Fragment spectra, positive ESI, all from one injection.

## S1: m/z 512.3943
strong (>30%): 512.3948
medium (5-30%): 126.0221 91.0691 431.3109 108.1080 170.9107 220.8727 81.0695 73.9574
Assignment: No annotation. Retention time: 374 s.

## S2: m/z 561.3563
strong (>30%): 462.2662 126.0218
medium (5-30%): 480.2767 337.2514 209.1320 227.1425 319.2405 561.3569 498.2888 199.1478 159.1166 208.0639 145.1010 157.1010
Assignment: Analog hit: Taurocholic acid | CC(CCC(=O)NCCS(=O)(=O)O)C1CCC2C3C(O)CC4CC(O)CCC4(C)C3CC(O)C12C | [M+NH4]+ | delta +28.0313 | +C2H4. Formula C28H49NO7S, [M+NH4]+. Treat the relationship as a lead only. Retention time: 373 s.
Assigned peaks: 126.0218 C2H8NO3S+ | 145.1010 C11H13+ | 157.1010 C12H13+ | 159.1166 C12H15+ | 199.1478 C15H19+ | 208.0639 C7H14NO4S+ | 227.1425 C16H19O+ | 319.2405 C16H35N2O2S+ | 337.2514 C16H37N2O3S+ | 462.2662 C26H40NO4S+ loss of C2H13NO3 | 480.2767 C26H42NO5S+ loss of C2H11NO2 | 498.2888 C26H44NO6S+ loss of C2H9NO | 561.3569 precursor

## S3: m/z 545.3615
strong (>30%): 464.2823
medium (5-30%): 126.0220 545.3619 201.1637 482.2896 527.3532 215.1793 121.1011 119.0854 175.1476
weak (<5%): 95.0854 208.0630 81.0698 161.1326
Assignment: The ion is C28H53N2O6S+. Retention time: 376 s.
Assigned peaks: 81.0698 C6H9+ | 95.0854 C7H11+ | 119.0854 C9H11+ | 121.1011 C9H13+ | 126.0220 C2H8NO3S+ | 161.1326 C12H17+ | 175.1476 C13H19+ | 201.1637 C15H21+ | 208.0630 C7H14NO4S+ | 215.1793 C16H23+ | 464.2823 C26H42NO4S+ loss of C2H11NO2 | 545.3619 precursor

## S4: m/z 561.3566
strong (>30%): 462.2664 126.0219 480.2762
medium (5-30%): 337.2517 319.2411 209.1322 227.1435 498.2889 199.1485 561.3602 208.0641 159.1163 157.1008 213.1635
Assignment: Level 3: related to the [M+NH4]+ ion of Taurocholic acid, CC(CCC(=O)NCCS(=O)(=O)O)C1CCC2C3C(O)CC4CC(O)CCC4(C)C3CC(O)C12C, with +C2H4 (+28.0313 Da). Ion C28H53N2O7S+, neutral C28H49NO7S. The scaffold is a hypothesis. Retention time: 376 s.
Assigned peaks: 126.0219 C2H8NO3S+ | 157.1008 C12H13+ | 159.1163 C12H15+ | 199.1485 C15H19+ | 208.0641 C7H14NO4S+ | 213.1635 C16H21+ | 227.1435 C16H19O+ | 319.2411 C16H35N2O2S+ | 337.2517 C16H37N2O3S+ | 462.2664 C26H40NO4S+ loss of C2H13NO3 | 480.2762 C26H42NO5S+ loss of C2H11NO2 | 498.2889 C26H44NO6S+ loss of C2H9NO | 561.3602 precursor

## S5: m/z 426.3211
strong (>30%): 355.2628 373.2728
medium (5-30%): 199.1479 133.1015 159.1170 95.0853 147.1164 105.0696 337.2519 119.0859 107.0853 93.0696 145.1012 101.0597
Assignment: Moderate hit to cholic acid, CC(CCC(=O)O)C1CCC2C3C(O)CC4CC(O)CCC4(C)C3CC(O)C12C; C24H40O5 as [M+NH4]+. The formula is firmer than the structure. Retention time: 374 s.
Assigned peaks: 93.0696 C7H9+ | 95.0853 C7H11+ | 101.0597 C5H9O2+ | 105.0696 C8H9+ | 107.0853 C8H11+ | 119.0859 C9H11+ | 133.1015 C10H13+ | 145.1012 C11H13+ | 147.1164 C11H15+ | 159.1170 C12H15+ | 199.1479 C15H19+ | 337.2519 C24H33O+ loss of H11NO4 | 355.2628 C24H35O2+ loss of H9NO3 | 373.2728 C24H37O3+ loss of 2 H2O + NH3

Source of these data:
Sample origin: Mus musculus
Acquired on: Q Exactive
Material: gallbladder
Extract: 70% methanol
Genotype: wild type
Project: BAAT knockout mouse metabolome
Keywords: Mouse, bile acid, BAAT
Repository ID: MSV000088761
